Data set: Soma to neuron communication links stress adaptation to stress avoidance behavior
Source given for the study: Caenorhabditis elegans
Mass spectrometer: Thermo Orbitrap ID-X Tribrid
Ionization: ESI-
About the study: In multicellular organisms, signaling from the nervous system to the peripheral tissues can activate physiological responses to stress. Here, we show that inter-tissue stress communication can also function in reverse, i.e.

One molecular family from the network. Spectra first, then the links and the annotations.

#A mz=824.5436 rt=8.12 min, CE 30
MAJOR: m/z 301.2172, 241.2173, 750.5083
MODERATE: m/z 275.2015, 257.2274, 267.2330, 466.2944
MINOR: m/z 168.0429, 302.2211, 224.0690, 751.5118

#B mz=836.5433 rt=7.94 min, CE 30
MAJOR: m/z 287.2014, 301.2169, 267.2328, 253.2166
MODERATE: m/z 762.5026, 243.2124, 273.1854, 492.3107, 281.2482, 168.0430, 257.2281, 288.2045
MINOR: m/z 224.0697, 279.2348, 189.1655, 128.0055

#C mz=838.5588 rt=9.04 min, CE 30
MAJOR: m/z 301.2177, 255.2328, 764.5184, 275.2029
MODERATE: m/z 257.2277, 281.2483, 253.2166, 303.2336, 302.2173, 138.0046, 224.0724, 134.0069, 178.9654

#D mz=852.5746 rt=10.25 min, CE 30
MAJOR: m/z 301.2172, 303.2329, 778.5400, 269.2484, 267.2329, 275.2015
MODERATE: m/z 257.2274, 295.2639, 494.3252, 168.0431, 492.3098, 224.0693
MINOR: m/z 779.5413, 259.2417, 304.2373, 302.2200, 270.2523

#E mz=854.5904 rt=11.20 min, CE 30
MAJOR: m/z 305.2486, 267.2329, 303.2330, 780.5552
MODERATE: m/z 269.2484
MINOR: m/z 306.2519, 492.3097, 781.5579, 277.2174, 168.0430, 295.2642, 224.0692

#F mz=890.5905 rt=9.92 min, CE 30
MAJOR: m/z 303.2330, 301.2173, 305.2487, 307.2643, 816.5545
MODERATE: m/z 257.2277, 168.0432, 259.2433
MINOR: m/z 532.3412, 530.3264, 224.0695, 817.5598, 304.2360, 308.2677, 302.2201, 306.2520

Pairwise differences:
F = D +C3H2 (38.0159)
E = D +H2 (2.0158)
D = A +C2H4 (28.0310)
D = B +CH4 (16.0313)
D = C +CH2 (14.0158)

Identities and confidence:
D: phosphatidylcholine; PC 37:5; C45H80NO8P; [M+CH3COO]-.
F: Lipid: PC 40:7 (C48H82NO8P, [M+CH3COO]-).
E: Lipid: PC 17:1_20:3 (C45H82NO8P, [M+CH3COO]-).
A: Lipid: PC 15:0_20:5 (C43H76NO8P, [M+CH3COO]-). Double-bond positions are not determined.
B: Composition C46H79NO10P-; not identified further. Class: Glycerophospholipids.
C: Composition C46H81NO10P-; not identified further. Class: Glycerophospholipids.
